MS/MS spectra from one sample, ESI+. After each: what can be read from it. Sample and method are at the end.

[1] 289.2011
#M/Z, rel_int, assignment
71.087, 7, C5H11+
73.066, 7, C4H9O+
83.050, 4, C5H7O+
101.060, 7, C5H9O2+ loss of C10H20O3
109.065, 8, C7H9O+ loss of C8H20O4
111.045, 14, C6H7O2+ loss of C9H22O3
129.055, 100, C6H9O3+ loss of C9H20O2
130.058, 7, 
141.091, 18, C8H13O2+ loss of C7H16O3
143.071, 4, 
144.065, 2, 
147.065, 3, 
183.102, 2, 
201.113, 4, C10H17O4+ loss of C5H12O
Which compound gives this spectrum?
Likely formula C15H28O5 ([M+H]+, ion C15H29O5+). Class: Fatty Acyls. RT = 664 s

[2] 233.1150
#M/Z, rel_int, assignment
57.071, 27, 
73.029, 18, C3H5O2+ loss of C9H13NaO
73.066, 32, C4H9O+ loss of C8H9NaO2
87.045, 32, C4H7O2+ loss of C8H11NaO
91.055, 19, C7H7+ loss of C5H11NaO3
103.040, 19, C4H7O3+ loss of C8H11Na
105.034, 28, C7H5O+ loss of C5H13NaO2
105.071, 37, C8H9+ loss of C4H9NaO3
115.039, 45, C5H7O3+ loss of C7H11Na
117.055, 36, C5H9O3+ loss of C7H9Na
129.055, 18, C6H9O3+ loss of C6H9Na
143.071, 29, 
174.091, 19, 
233.115, 100, C12H18NaO3+ precursor
What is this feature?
The ion is C12H18NaO3+. This ion alone may not settle the call. RT = 676 s

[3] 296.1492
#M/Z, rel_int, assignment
73.066, 17, C4H9O+
91.055, 51, C7H7+
95.086, 8, C7H11+
101.060, 49, C5H9O2+ loss of C10H13NO3
105.071, 82, C8H9+ loss of C7H13NO5
106.074, 11, 
109.102, 8, C8H13+ loss of C7H9NO5
143.071, 100, 
144.074, 8, 
169.086, 9, C9H13O3+ loss of C6H9NO2
185.118, 31, C10H17O3+ loss of C5H5NO2
191.107, 58, C12H15O2+ loss of C3H7NO3
192.111, 9, 
227.053, 9, 
Best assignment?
Likely formula C15H18O5 ([M+NH4]+, ion C15H22NO5+). RT = 660 s

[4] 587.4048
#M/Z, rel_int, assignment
105.071, 83, C8H9+
180.102, 50, C10H14NO2+
213.164, 11, C16H21+
227.144, 11, C16H19O+
262.143, 14, C15H20NO3+
268.300, 18, C18H38N+
319.243, 31, C24H31+
337.253, 100, C24H33O+
338.256, 32, 
470.289, 11, C28H40NO5+ loss of C6H15NO
498.319, 69, 
499.323, 28, 
516.347, 84, C34H46NO3+ loss of H9NO3
517.350, 35, 
Which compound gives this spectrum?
Likely formula C34H51NO6 ([M+NH4]+, ion C34H55N2O6+). Class: Steroids and steroid derivatives. RT = 698 s.
Chance of each structure for C34H51NO6 [M+NH4]+: COC(=O)C(Cc1ccccc1)NC(=O)CCC(C)C1CCC2C3C(O)CC4CC(O)CCC4(C)C3CC(O)C12C: 0.06; CC(CCC(=O)NCC(=O)OCCc1ccccc1)C1CCC2C3C(O)CC4CC(O)CCC4(C)C3CC(O)C12C (in silico): 0.05; none of these: 0.89

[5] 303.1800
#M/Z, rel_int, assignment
55.055, 8, 
69.071, 7, C5H9+
83.086, 6, C6H11+
97.102, 86, C7H13+
98.105, 6, 
101.024, 100, C4H5O3+
101.060, 4, C5H9O2+
102.027, 4, 
105.071, 12, C8H9+ loss of C7H18O6
111.045, 5, C6H7O2+ loss of C9H20O4
129.055, 96, C6H9O3+ loss of C9H18O3
130.059, 7, 
153.055, 4, C8H9O3+ loss of C7H18O3
164.084, 6, 
Best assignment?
Likely formula C15H26O6 ([M+H]+, ion C15H27O6+). RT = 698 s

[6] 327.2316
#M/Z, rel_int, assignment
95.086, 39, C7H11+
98.985, 28, 
105.071, 28, C8H9+
107.050, 89, C7H7O+
107.086, 32, C8H11+
109.102, 37, C8H13+
121.102, 26, C9H13+
123.117, 38, C9H15+
149.133, 37, C11H17+ loss of C11H14O2
165.091, 77, C10H13O2+ loss of C12H18
173.096, 100, C12H13O+ loss of C10H18O
213.128, 50, C15H17O+ loss of C7H14O
266.284, 37, 
280.145, 69, 
Which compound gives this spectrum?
The ion is C22H31O2+. RT = 696 s

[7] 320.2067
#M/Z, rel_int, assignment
71.050, 12, C4H7O+
73.066, 40, C4H9O+
89.061, 100, C4H9O2+
105.071, 76, C8H9+
106.074, 5, 
111.045, 8, C6H7O2+
115.076, 25, C6H11O2+
118.087, 5, 
129.055, 14, C6H9O3+ loss of C9H21NO3
143.071, 92, 
143.107, 24, C8H15O2+ loss of C7H15NO4
144.074, 8, 
161.117, 23, C8H17O3+ loss of C7H13NO3
187.061, 8, 
Identity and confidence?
Likely formula C15H26O6 ([M+NH4]+, ion C15H30NO6+). RT = 660 s

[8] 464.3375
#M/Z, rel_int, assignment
90.056, 100, C3H8NO2+
90.092, 65, 
101.060, 16, 
105.071, 15, C8H9+
115.076, 36, 
117.055, 15, 
143.071, 30, 
172.097, 14, C8H14NO3+
215.180, 18, C16H23+
321.258, 42, C24H33+ loss of C3H13NO5
339.268, 69, C24H35O+ loss of C3H11NO4
340.272, 19, 
428.317, 64, C27H42NO3+ loss of 2 H2O
429.320, 19, 
What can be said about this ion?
Tentative: Ala-DCA (C27H45NO5, [M+H]+), CC(NC(=O)CCC(C)C1CCC2C3CCC4CC(O)CCC4(C)C3CC(O)C12C)C(=O)O, or a close isomer. The spectrum does not separate it from Ala-HDCA (CC(NC(=O)CCC(C)C1CCC2C3CC(O)C4CC(O)CCC4(C)C3CCC12C)C(=O)O). RT = 669 s

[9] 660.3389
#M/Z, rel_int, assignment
59.050, 7, 
84.082, 100, C5H10N+
112.076, 5, C6H10NO+
120.081, 6, C8H10N+
140.071, 12, C7H10NO2+
158.084, 9, 
158.118, 7, C8H16NO2+
160.076, 9, C10H10NO+
186.222, 49, C12H28N+
187.226, 8, 
213.125, 6, C10H17N2O3+
259.144, 8, C15H19N2O2+
269.186, 11, C14H25N2O3+
297.181, 5, C15H25N2O4+
Best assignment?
Likely formula C36H45N5O7 ([M+H]+, ion C36H46N5O7+). Class: Carboxylic acids and derivatives. RT = 681 s

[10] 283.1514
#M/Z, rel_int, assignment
69.071, 13, C5H9+
86.061, 17, 
89.060, 13, C4H9O2+ loss of C9H15NaO3
95.086, 10, C7H11+ loss of C6H13NaO5
101.061, 10, C5H9O2+ loss of C8H15NaO3
105.071, 33, C8H9+ loss of C5H15NaO5
115.076, 11, C6H11O2+ loss of C7H13NaO3
117.055, 15, C5H9O3+ loss of C8H15NaO2
139.076, 12, C8H11O2+ loss of C5H13NaO3
143.071, 40, 
145.086, 20, C7H13O3+ loss of C6H11NaO2
153.055, 34, C8H9O3+ loss of C5H15NaO2
164.083, 37, C10H12O2+•
283.152, 100, C13H24NaO5+ precursor
What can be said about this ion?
Likely formula C13H24O5 ([M+Na]+, ion C13H24NaO5+). This ion alone may not settle the call. RT = 699 s

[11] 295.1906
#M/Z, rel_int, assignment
57.071, 7, C4H9+
83.086, 5, C6H11+
85.029, 27, C4H5O2+
101.024, 13, C4H5O3+ loss of C13H22O
105.071, 100, C8H9+ loss of C9H18O4
106.074, 9, 
121.102, 3, 
139.112, 8, C9H15O+ loss of C8H12O3
175.112, 8, C12H15O+ loss of C5H12O3
193.123, 10, C12H17O2+ loss of C5H10O2
203.107, 4, 
221.117, 32, C13H17O3+ loss of C4H10O
222.121, 5, 
239.128, 7, C13H19O4+ loss of C4H8
What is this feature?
Likely formula C17H26O4 ([M+H]+, ion C17H27O4+). RT = 672 s

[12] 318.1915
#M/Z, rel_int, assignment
57.071, 20, C4H9+
71.050, 10, C4H7O+
73.066, 7, C4H9O+
89.061, 16, C4H9O2+
99.045, 6, C5H7O2+
101.061, 6, C5H9O2+
105.071, 5, C8H9+
111.045, 46, C6H7O2+
115.076, 6, C6H11O2+
117.055, 9, C5H9O3+
129.055, 100, C6H9O3+ loss of C9H19NO3
130.058, 8, 
143.071, 14, 
199.097, 16, C10H15O4+ loss of C5H13NO2
Which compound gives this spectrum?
Likely formula C15H24O6 ([M+NH4]+, ion C15H28NO6+). RT = 676 s

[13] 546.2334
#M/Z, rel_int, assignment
86.061, 41, C4H8NO+
100.113, 43, C6H14N+
101.060, 38, C5H9O2+
115.076, 44, C6H11O2+
117.055, 55, C5H9O3+
157.101, 47, C12H13+
187.149, 38, C14H19+
213.128, 100, C15H17O+
215.143, 38, C15H19O+
241.122, 88, C16H17O2+
320.164, 51, C18H24O5+•
330.148, 55, C19H22O5+•
348.160, 74, C22H22NO3+ loss of C6H14O7
366.171, 44, C22H24NO4+ loss of C6H12O6
Annotation?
Likely formula C28H35NO10 ([M+H]+, ion C28H36NO10+). RT = 686 s

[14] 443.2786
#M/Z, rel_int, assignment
81.071, 14, C6H9+
95.086, 13, C7H11+
101.060, 13, C5H9O2+
105.071, 29, C8H9+
109.029, 36, C6H5O2+
115.076, 16, C6H11O2+
141.091, 37, C8H13O2+
143.071, 21, 
153.055, 14, C8H9O3+
164.083, 30, C10H12O2+•
184.110, 17, 
245.154, 15, C16H21O2+ loss of C11H18O3
355.263, 100, C24H35O2+ loss of C3H4O3
356.267, 29, 
Identity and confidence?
Best ion formula, uncertain: C27H39O5+. RT = 690 s

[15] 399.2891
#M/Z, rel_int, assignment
86.097, 7, 
95.086, 5, C7H11+
100.113, 15, 
101.061, 7, C5H9O2+
105.071, 100, C8H9+
106.074, 7, 
115.076, 5, C6H11O2+
117.055, 16, C5H9O3+
147.081, 28, C10H11O+
151.112, 6, C10H15O+
159.065, 7, 
335.236, 8, C24H31O+ loss of C2H8O2
381.279, 10, C26H37O2+ loss of H2O
399.291, 6, C26H39O3+ precursor
Best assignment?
Best ion formula, uncertain: C26H39O3+. RT = 701 s

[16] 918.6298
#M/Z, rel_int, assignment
159.117, 1, 
245.154, 2, 
319.242, 2, 
337.253, 4, C24H33O+
338.256, 1, 
355.263, 100, C24H35O2+
356.267, 26, 
357.270, 2, 
373.274, 14, C24H37O3+
374.277, 4, 
415.284, 8, C26H39O4+
416.288, 2, 
468.332, 4, 
469.336, 1, 
What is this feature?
The ion is C52H88NO12+. This ion alone may not settle the call. RT = 690 s

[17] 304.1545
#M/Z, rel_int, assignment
73.066, 33, C4H9O+
89.061, 39, 
101.060, 14, C5H9O2+
105.071, 28, C8H9+ loss of C9H13NO4
111.045, 27, C6H7O2+ loss of C11H15NO2
115.076, 24, C6H11O2+ loss of C11H11NO2
129.055, 63, C6H9O3+ loss of C11H13NO
129.092, 14, C7H13O2+ loss of C10H9NO2
139.076, 70, C8H11O2+ loss of C9H11NO2
143.071, 21, 
181.086, 100, C10H13O3+ loss of C7H9NO
192.995, 14, 
209.081, 25, C11H13O4+ loss of C6H9N
287.128, 41, C17H19O4+ loss of NH3
Annotation?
Likely formula C17H18O4 ([M+NH4]+, ion C17H22NO4+). RT = 678 s

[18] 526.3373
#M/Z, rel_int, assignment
81.071, 6, C6H9+
95.086, 5, C7H11+
135.081, 8, C9H11O+
175.123, 18, 
227.083, 6, 
247.169, 5, C16H23O2+
275.201, 5, C18H27O2+
321.258, 5, 
339.268, 9, 
355.264, 6, 
357.279, 100, C24H37O2+ loss of C4H11NO6
358.282, 28, 
385.272, 5, 
413.305, 5, C27H41O3+ loss of CH7NO5
Best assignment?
Best ion formula, uncertain: C28H48NO8+. This ion alone may not settle the call. RT = 682 s

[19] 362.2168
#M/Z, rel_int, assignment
55.055, 5, C4H7+
69.071, 4, C5H9+
73.066, 9, C4H9O+
97.102, 32, C7H13+
101.061, 8, C5H9O2+
105.071, 8, C8H9+
115.076, 31, C6H11O2+
115.112, 6, C7H15O+
121.065, 9, C8H9O+
129.055, 5, C6H9O3+
141.016, 7, 
143.071, 100, 
144.074, 7, 
185.118, 5, C10H17O3+ loss of C7H15NO4
What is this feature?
Likely formula C17H28O7 ([M+NH4]+, ion C17H32NO7+). RT = 699 s

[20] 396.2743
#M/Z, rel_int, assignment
86.097, 86, C5H12N+
105.071, 13, C8H9+
115.076, 11, C6H11O2+
128.108, 16, C7H14NO+
132.102, 63, C6H14NO2+
133.102, 12, C10H13+
147.117, 14, C11H15+
151.112, 100, C10H15O+
193.123, 12, C12H17O2+
260.201, 13, C17H26NO+ loss of C5H12O4
278.212, 71, C17H28NO2+ loss of C5H10O3
279.215, 14, 
377.263, 53, 
378.265, 20, 
What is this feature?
Likely formula C22H37NO5 ([M+H]+, ion C22H38NO5+). Class: Carboxylic acids and derivatives. RT = 701 s

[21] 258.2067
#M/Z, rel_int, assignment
71.050, 10, C4H7O+ loss of C10H21NO2
71.087, 11, C5H11+ loss of C9H17NO3
86.097, 60, C5H12N+ loss of C9H16O3
101.060, 13, C5H9O2+ loss of C9H19NO
111.045, 51, C6H7O2+ loss of C8H21NO
129.055, 38, C6H9O3+ loss of C8H19N
132.102, 19, C6H14NO2+ loss of C8H14O
156.139, 20, C9H18NO+ loss of C5H10O2
170.191, 100, C11H24N+ loss of C3H4O3
171.065, 11, 
171.194, 13, 
188.165, 10, C10H22NO2+ loss of C4H6O
212.201, 11, C13H26NO+ loss of CH2O2
216.196, 15, C12H26NO2+ loss of C2H2O
Which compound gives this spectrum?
Likely formula C14H27NO3 ([M+H]+, ion C14H28NO3+). Class: Carboxylic acids and derivatives. RT = 673 s.
Chance of each structure for C14H27NO3 [M+H]+: 2-acetamidododecanoic acid, CCCCCCCCCCC(NC(C)=O)C(=O)O: 0.19; Leu-C8:0, CCCCCCCC(=O)NC(CC(C)C)C(=O)O: 0.05; none of these: 0.76

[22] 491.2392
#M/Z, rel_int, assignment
115.076, 48, C6H11O2+
135.081, 45, C9H11O+
185.133, 89, C14H17+
211.112, 30, C15H15O+
213.128, 62, C15H17O+
227.083, 38, C13H11N2O2+
237.127, 62, C17H17O+
239.107, 41, C16H15O2+
253.122, 34, C17H17O2+
263.107, 84, C18H15O2+
265.123, 100, C18H17O2+
318.149, 74, 
336.159, 35, 
346.144, 41, C22H20NO3+ loss of C3H15NO5
Which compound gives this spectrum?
Likely formula C25H31NO8 ([M+NH4]+, ion C25H35N2O8+). RT = 681 s.
Chance of each structure for C25H31NO8 [M+NH4]+: CC=C(C=C(C)C=C(C)C=CC=C(C)C(=O)C12OC1C(O)(CCOC(C)=O)NC2=O)C(=O)OC (in silico): 0.12; none of these: 0.88

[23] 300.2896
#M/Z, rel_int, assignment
57.035, 25, 
57.071, 42, 
60.046, 91, C2H6NO+
109.102, 26, C8H13+ loss of C10H25NO2
117.055, 40, 
121.102, 33, C9H13+ loss of C9H25NO2
131.034, 82, 
141.092, 25, C8H13O2+ loss of C10H25N
155.107, 34, C9H15O2+ loss of C9H23N
261.123, 31, 
270.279, 25, C17H36NO+ loss of CH2O
282.280, 77, C18H36NO+ loss of H2O
298.347, 53, 
300.290, 100, C18H38NO2+ precursor
Which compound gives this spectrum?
The ion is C18H38NO2+. RT = 657 s.
Chance of each structure for C18H37NO2 [M+H]+: 3-dehydro-sphinganine, CCCCCCCCCCCCCCCC(=O)C(N)CO: 0.13; Pachastrissamine, CCCCCCCCCCCCCCC1OCC(N)C1O: 0.06; none of these: 0.81

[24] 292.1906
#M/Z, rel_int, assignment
57.071, 6, C4H9+
71.087, 4, 
73.066, 2, 
85.066, 6, C5H9O+
95.086, 3, 
105.071, 42, C8H9+ loss of C9H17NO3
106.074, 3, 
115.076, 2, 
134.097, 66, C9H12N+ loss of C8H14O3
135.100, 6, 
143.070, 3, 
208.134, 100, C12H18NO2+ loss of C5H8O
209.137, 15, 
218.154, 3, 
What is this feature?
Likely formula C17H25NO3 ([M+H]+, ion C17H26NO3+). Class: Carboxylic acids and derivatives. RT = 702 s

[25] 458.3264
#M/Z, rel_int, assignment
100.113, 13, C6H14N+
104.071, 100, C4H10NO2+
105.070, 10, C8H9+
115.076, 9, C6H11O2+
169.023, 17, 
186.113, 9, C9H16NO3+
209.133, 17, C16H17+
213.164, 10, C16H21+
227.144, 13, C16H19O+
319.243, 20, 
321.258, 19, C24H33+ loss of C4H11NO4
337.253, 31, C24H33O+ loss of C4H11NO3
339.269, 21, C24H35O+ loss of C4H9NO3
442.332, 10, 
What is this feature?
The ion is C28H44NO4+. Class: Steroids and steroid derivatives. RT = 697 s

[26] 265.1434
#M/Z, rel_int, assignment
55.055, 21, C4H7+
57.071, 8, C4H9+
69.071, 10, C5H9+ loss of C10H12O4
73.066, 45, C4H9O+ loss of C11H12O3
79.055, 26, C6H7+ loss of C9H14O4
81.071, 33, C6H9+ loss of C9H12O4
89.024, 6, C3H5O3+ loss of C12H16O
97.066, 31, C6H9O+ loss of C9H12O3
105.071, 26, C8H9+ loss of C7H12O4
107.050, 6, C7H7O+ loss of C8H14O3
115.076, 6, C6H11O2+ loss of C9H10O2
125.060, 20, C7H9O2+ loss of C8H12O2
143.071, 100, 
144.074, 10, 
Identity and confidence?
Likely formula C15H20O4 ([M+H]+, ion C15H21O4+). RT = 704 s

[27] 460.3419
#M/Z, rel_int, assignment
85.066, 8, 
104.071, 100, C4H10NO2+
105.070, 10, C8H9+
107.050, 8, 
143.070, 9, 
161.133, 8, C12H17+
175.148, 10, C13H19+
186.113, 9, C9H16NO3+
201.164, 9, C15H21+
207.102, 9, 
215.180, 9, C16H23+
321.258, 22, 
339.268, 25, C24H35O+ loss of C4H11NO3
442.332, 9, C28H44NO3+ loss of H2O
Best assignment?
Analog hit: Val-HDCA | CC(C)C(NC(=O)CCC(C)C1CCC2C3CC(O)C4CC(O)CCC4(C)C3CCC12C)C(=O)O | [M+H-H2O]+ | delta -14.0157 | -CH2. That gives C28H46NO4+. The formula is firmer than the structure. RT = 692 s

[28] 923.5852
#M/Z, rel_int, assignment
413.266, 23, C24H38NaO4+
414.269, 6, 
431.277, 1, 
473.287, 100, 
474.291, 28, 
475.294, 3, 
What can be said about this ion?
The ion is C52H84NaO12+. Class: Steroids and steroid derivatives. RT = 690 s

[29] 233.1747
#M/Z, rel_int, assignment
55.055, 4, 
57.071, 17, C4H9+ loss of C8H16O4
59.050, 100, C3H7O+ loss of C9H18O3
73.066, 8, C4H9O+ loss of C8H16O3
91.055, 5, C7H7+ loss of C5H18O4
97.102, 6, C7H13+ loss of C5H12O4
101.060, 93, C5H9O2+ loss of C7H16O2
102.064, 6, 
105.034, 11, 
105.071, 11, C8H9+ loss of C4H16O4
107.050, 6, C7H7O+ loss of C5H18O3
117.055, 5, C5H9O3+ loss of C7H16O
129.055, 4, 
135.044, 7, 
Annotation?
Likely formula C12H24O4 ([M+H]+, ion C12H25O4+). RT = 706 s

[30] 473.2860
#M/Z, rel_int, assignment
100.113, 3, 
185.133, 2, 
213.128, 1, 
263.106, 2, 
318.149, 2, 
336.160, 2, 
356.266, 3, 
357.270, 2, 
358.272, 5, 
413.266, 83, C24H38NaO4+ loss of C2H4O2
414.270, 24, 
415.273, 3, 
431.277, 4, C24H40NaO5+ loss of C2H2O
473.287, 100, C26H42NaO6+ precursor
Annotation?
Likely formula C26H42O6 ([M+Na]+, ion C26H42NaO6+). Class: Steroids and steroid derivatives. RT = 689 s

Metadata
Sample origin: Fusarium fujikuroi
MS platform: Q Exactive
Medium: high-nitrogen ICI medium (60 mM NH4NO3)
Treatment: unconditioned medium control
Material: culture extract
Project: Fusarium
Accession: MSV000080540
